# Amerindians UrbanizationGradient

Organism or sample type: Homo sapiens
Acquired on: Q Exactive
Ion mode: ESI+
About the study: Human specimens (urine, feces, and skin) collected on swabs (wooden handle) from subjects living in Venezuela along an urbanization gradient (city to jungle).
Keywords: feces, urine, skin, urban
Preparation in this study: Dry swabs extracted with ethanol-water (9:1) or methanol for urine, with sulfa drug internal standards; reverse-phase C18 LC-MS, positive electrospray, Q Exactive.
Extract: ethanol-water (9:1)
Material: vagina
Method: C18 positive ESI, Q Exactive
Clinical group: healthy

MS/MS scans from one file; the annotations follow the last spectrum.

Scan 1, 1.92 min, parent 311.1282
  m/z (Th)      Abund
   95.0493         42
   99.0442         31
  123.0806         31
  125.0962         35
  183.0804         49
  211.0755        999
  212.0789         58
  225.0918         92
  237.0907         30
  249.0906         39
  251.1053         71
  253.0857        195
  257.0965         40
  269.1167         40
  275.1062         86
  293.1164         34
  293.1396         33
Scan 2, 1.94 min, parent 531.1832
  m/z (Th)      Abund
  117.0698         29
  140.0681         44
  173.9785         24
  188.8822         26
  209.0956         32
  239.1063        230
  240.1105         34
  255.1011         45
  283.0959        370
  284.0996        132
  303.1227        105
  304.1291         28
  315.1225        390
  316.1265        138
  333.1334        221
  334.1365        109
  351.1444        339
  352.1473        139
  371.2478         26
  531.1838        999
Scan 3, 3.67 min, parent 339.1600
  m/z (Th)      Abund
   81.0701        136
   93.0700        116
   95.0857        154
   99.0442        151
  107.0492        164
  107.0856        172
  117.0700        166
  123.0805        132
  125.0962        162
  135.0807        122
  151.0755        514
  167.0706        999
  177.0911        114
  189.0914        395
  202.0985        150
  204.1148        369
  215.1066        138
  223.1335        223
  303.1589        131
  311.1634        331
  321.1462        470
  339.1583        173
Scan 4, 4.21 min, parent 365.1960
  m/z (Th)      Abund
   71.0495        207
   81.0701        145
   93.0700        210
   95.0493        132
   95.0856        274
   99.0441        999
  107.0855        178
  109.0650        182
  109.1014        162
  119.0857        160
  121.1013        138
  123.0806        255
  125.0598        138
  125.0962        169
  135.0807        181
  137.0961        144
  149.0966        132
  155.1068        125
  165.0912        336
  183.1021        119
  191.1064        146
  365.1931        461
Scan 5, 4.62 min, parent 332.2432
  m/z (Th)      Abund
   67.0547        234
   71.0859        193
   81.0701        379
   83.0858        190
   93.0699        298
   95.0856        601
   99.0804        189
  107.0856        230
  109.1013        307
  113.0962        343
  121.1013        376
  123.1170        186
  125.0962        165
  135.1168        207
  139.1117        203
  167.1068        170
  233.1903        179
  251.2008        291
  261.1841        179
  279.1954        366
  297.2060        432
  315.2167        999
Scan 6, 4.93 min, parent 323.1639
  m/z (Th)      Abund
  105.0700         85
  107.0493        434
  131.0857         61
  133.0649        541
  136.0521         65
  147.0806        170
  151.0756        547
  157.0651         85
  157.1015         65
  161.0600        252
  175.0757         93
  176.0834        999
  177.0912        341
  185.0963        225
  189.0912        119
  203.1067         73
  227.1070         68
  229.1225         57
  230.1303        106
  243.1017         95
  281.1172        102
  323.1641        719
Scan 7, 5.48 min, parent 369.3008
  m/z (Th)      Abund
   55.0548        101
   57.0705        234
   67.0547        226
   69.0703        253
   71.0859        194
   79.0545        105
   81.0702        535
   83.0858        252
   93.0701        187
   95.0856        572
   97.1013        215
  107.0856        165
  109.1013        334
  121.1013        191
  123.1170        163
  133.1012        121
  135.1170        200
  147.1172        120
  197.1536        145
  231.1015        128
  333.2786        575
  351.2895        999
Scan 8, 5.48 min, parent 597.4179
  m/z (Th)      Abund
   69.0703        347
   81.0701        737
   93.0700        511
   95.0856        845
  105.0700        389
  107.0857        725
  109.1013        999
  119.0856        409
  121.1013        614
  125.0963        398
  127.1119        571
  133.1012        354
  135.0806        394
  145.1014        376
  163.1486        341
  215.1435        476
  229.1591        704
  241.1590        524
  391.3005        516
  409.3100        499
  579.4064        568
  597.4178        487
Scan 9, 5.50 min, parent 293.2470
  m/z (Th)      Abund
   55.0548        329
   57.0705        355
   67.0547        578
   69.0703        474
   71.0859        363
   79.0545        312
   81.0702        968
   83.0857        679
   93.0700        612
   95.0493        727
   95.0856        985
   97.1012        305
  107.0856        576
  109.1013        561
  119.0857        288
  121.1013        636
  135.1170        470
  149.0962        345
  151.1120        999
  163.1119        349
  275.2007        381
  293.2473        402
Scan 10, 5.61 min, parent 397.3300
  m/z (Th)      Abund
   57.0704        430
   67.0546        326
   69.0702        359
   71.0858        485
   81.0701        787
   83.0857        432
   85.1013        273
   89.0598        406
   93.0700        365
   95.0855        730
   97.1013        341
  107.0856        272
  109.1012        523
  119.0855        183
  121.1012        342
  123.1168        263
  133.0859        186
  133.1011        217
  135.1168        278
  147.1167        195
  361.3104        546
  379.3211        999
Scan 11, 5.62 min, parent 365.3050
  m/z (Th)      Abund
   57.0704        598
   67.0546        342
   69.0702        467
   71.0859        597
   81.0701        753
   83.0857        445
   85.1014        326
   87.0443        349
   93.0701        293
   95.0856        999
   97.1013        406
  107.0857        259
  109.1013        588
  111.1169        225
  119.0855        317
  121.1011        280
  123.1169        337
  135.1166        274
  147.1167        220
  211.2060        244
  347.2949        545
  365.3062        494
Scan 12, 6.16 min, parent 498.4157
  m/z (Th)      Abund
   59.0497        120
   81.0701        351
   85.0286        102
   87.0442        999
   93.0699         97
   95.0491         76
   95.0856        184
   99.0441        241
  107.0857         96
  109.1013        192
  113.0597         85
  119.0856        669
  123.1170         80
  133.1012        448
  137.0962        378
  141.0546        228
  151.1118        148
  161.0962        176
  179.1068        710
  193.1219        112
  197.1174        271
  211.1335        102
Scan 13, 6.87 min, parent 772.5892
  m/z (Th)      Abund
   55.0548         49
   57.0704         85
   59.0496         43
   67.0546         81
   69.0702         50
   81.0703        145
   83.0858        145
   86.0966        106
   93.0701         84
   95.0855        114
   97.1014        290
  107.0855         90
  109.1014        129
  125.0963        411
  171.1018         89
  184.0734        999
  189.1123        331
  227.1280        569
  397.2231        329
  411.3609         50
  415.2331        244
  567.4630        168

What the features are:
1 (311.1282): The ion is C19H19O4+.
Peak assignments: 95.0493 = C6H7O+ | 183.0804 = C13H11O+ | 211.0755 = C14H11O2+ | 225.0918 = C15H13O2+ loss of C4H6O2 | 253.0857 = C16H13O3+ loss of C3H6O | 257.0965 = C19H13O+ loss of 3 H2O | 269.1167 = C17H17O3+ loss of C2H2O | 275.1062 = C19H15O2+ loss of 2 H2O
2 (531.1832): Ion C25H32NaO11+, likely [M+Na]+ of C25H32O11; structure open. This ion alone may not settle the call.
Peak assignments: 117.0698 = C9H9+ | 209.0956 = C15H13O+ | 239.1063 = C16H15O2+ | 255.1011 = C16H15O3+ | 303.1227 = C17H19O5+ | 315.1225 = C18H19O5+ | 333.1334 = C18H21O6+ | 351.1444 = C18H23O7+ | 531.1838 = C25H32NaO11+ precursor
3 (339.1600): The ion is C21H23O4+.
Peak assignments: 81.0701 = C6H9+ | 93.0700 = C7H9+ | 95.0857 = C7H11+ | 99.0442 = C5H7O2+ | 107.0492 = C7H7O+ | 107.0856 = C8H11+ | 117.0700 = C9H9+ | 151.0755 = C9H11O2+ | 167.0706 = C9H11O3+ | 177.0911 = C11H13O2+ | 189.0914 = C12H13O2+ | 202.0985 = C13H14O2+• | 204.1148 = C13H16O2+• | 215.1066 = C14H15O2+ | 223.1335 = C13H19O3+ | 311.1634 = C20H23O3+ loss of CO | 339.1583 = C21H23O4+ precursor
4 (365.1960): Tentative composition C20H29O6+. This ion alone may not settle the call.
Peak assignments: 71.0495 = C4H7O+ | 81.0701 = C6H9+ | 93.0700 = C7H9+ | 95.0493 = C6H7O+ | 95.0856 = C7H11+ | 99.0441 = C5H7O2+ | 107.0855 = C8H11+ | 109.0650 = C7H9O+ | 109.1014 = C8H13+ | 119.0857 = C9H11+ | 125.0598 = C7H9O2+ | 137.0961 = C9H13O+ | 149.0966 = C10H13O+ | 155.1068 = C9H15O2+ | 165.0912 = C10H13O2+ | 183.1021 = C10H15O3+ | 191.1064 = C12H15O2+ | 365.1931 = C20H29O6+ precursor
5 (332.2432): Ion C17H34NO5+, likely [M+NH4]+ of C17H30O5; structure open.
Peak assignments: 67.0547 = C5H7+ | 71.0859 = C5H11+ | 81.0701 = C6H9+ | 83.0858 = C6H11+ | 93.0699 = C7H9+ | 95.0856 = C7H11+ | 99.0804 = C6H11O+ | 107.0856 = C8H11+ | 109.1013 = C8H13+ | 113.0962 = C7H13O+ | 123.1170 = C9H15+ | 135.1168 = C10H15+ | 139.1117 = C9H15O+ | 167.1068 = C10H15O2+ | 233.1903 = C16H25O+ loss of CH9NO4 | 251.2008 = C16H27O2+ loss of CH7NO3 | 261.1841 = C17H25O2+ loss of H9NO3 | 279.1954 = C17H27O3+ loss of 2 H2O + NH3 | 297.2060 = C17H29O4+ loss of H2O + NH3 | 315.2167 = C17H31O5+ loss of NH3
6 (323.1639): The ion is best explained as C21H23O3+.
Peak assignments: 105.0700 = C8H9+ | 107.0493 = C7H7O+ | 131.0857 = C10H11+ | 133.0649 = C9H9O+ | 147.0806 = C10H11O+ | 151.0756 = C9H11O2+ | 157.0651 = C11H9O+ | 157.1015 = C12H13+ | 161.0600 = C10H9O2+ | 175.0757 = C11H11O2+ | 176.0834 = C11H12O2+• | 177.0912 = C11H13O2+ | 185.0963 = C13H13O+ | 189.0912 = C12H13O2+ | 203.1067 = C13H15O2+ | 227.1070 = C15H15O2+ loss of C6H8O | 229.1225 = C15H17O2+ loss of C6H6O | 230.1303 = C15H18O2+• | 243.1017 = C15H15O3+ loss of C6H8 | 281.1172 = C18H17O3+ loss of C3H6 | 323.1641 = C21H23O3+ precursor
7 (369.3008): Level 3: related to FA 20:3;O2, with +C2H6 (+30.0470 Da). Formula C22H40O4, [M+H]+. The formula is firmer than the structure.
Peak assignments: 55.0548 = C4H7+ | 57.0705 = C4H9+ | 67.0547 = C5H7+ | 69.0703 = C5H9+ | 71.0859 = C5H11+ | 79.0545 = C6H7+ | 81.0702 = C6H9+ | 83.0858 = C6H11+ | 93.0701 = C7H9+ | 95.0856 = C7H11+ | 97.1013 = C7H13+ | 107.0856 = C8H11+ | 109.1013 = C8H13+ | 123.1170 = C9H15+ | 135.1170 = C10H15+ | 147.1172 = C11H15+ | 333.2786 = C22H37O2+ loss of 2 H2O
8 (597.4179): Best formula C37H56O6 as [M+H]+; not identified further.
Peak assignments: 69.0703 = C5H9+ | 81.0701 = C6H9+ | 93.0700 = C7H9+ | 95.0856 = C7H11+ | 105.0700 = C8H9+ | 107.0857 = C8H11+ | 109.1013 = C8H13+ | 119.0856 = C9H11+ | 127.1119 = C8H15O+ | 145.1014 = C11H13+ | 163.1486 = C12H19+ | 215.1435 = C15H19O+ | 229.1591 = C16H21O+ | 241.1590 = C17H21O+ | 391.3005 = C28H39O+ | 409.3100 = C28H41O2+ | 579.4064 = C37H55O5+ loss of H2O | 597.4178 = C37H57O6+ precursor
9 (293.2470): The ion is C19H33O2+. Class: Fatty Acyls.
Peak assignments: 55.0548 = C4H7+ | 57.0705 = C4H9+ | 67.0547 = C5H7+ | 69.0703 = C5H9+ | 71.0859 = C5H11+ | 79.0545 = C6H7+ | 81.0702 = C6H9+ | 83.0857 = C6H11+ | 93.0700 = C7H9+ | 95.0493 = C6H7O+ | 95.0856 = C7H11+ | 97.1012 = C7H13+ | 107.0856 = C8H11+ | 109.1013 = C8H13+ | 119.0857 = C9H11+ | 135.1170 = C10H15+ | 149.0962 = C10H13O+ | 151.1120 = C10H15O+ | 163.1119 = C11H15O+ | 293.2473 = C19H33O2+ precursor
10 (397.3300): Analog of FA 22:1; mass difference +58.0055, +C2H2O2. Likely C24H44O4, observed as [M+H]+. The formula is firmer than the structure.
Peak assignments: 57.0704 = C4H9+ | 67.0546 = C5H7+ | 69.0702 = C5H9+ | 71.0858 = C5H11+ | 81.0701 = C6H9+ | 83.0857 = C6H11+ | 85.1013 = C6H13+ | 93.0700 = C7H9+ | 95.0855 = C7H11+ | 97.1013 = C7H13+ | 107.0856 = C8H11+ | 109.1012 = C8H13+ | 123.1168 = C9H15+ | 135.1168 = C10H15+ | 361.3104 = C24H41O2+ loss of 2 H2O | 379.3211 = C24H43O3+ loss of H2O
11 (365.3050): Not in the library, but it fragments like FA 18:2;O offset by +68.0626 = +C5H8. That gives C23H40O3 ([M+H]+). The scaffold is a hypothesis.
Peak assignments: 57.0704 = C4H9+ | 67.0546 = C5H7+ | 69.0702 = C5H9+ | 71.0859 = C5H11+ | 81.0701 = C6H9+ | 83.0857 = C6H11+ | 85.1014 = C6H13+ | 93.0701 = C7H9+ | 95.0856 = C7H11+ | 97.1013 = C7H13+ | 107.0857 = C8H11+ | 109.1013 = C8H13+ | 111.1169 = C8H15+ | 119.0855 = C9H11+ | 123.1169 = C9H15+ | 135.1166 = C10H15+ | 147.1167 = C11H15+ | 347.2949 = C23H39O2+ loss of H2O | 365.3062 = C23H41O3+ precursor
12 (498.4157): Precursor ion composition C29H56NO5+; no structure assigned.
Peak assignments: 59.0497 = C3H7O+ | 81.0701 = C6H9+ | 85.0286 = C4H5O2+ | 87.0442 = C4H7O2+ | 93.0699 = C7H9+ | 95.0491 = C6H7O+ | 95.0856 = C7H11+ | 99.0441 = C5H7O2+ | 107.0857 = C8H11+ | 109.1013 = C8H13+ | 113.0597 = C6H9O2+ | 119.0856 = C9H11+ | 123.1170 = C9H15+ | 137.0962 = C9H13O+ | 141.0546 = C7H9O3+ | 151.1118 = C10H15O+ | 161.0962 = C11H13O+ | 179.1068 = C11H15O2+ | 193.1219 = C12H17O2+ | 197.1174 = C11H17O3+ | 211.1335 = C12H19O3+
13 (772.5892): The ion is best explained as C43H83NO8P+.
Peak assignments: 55.0548 = C4H7+ | 57.0704 = C4H9+ | 59.0496 = C3H7O+ | 67.0546 = C5H7+ | 69.0702 = C5H9+ | 81.0703 = C6H9+ | 83.0858 = C6H11+ | 86.0966 = C5H12N+ | 93.0701 = C7H9+ | 95.0855 = C7H11+ | 97.1014 = C7H13+ | 107.0855 = C8H11+ | 109.1014 = C8H13+ | 171.1018 = C9H15O3+ | 184.0734 = C5H15NO4P+ | 189.1123 = C9H17O4+ | 227.1280 = C12H19O4+ | 411.3609 = C29H47O+
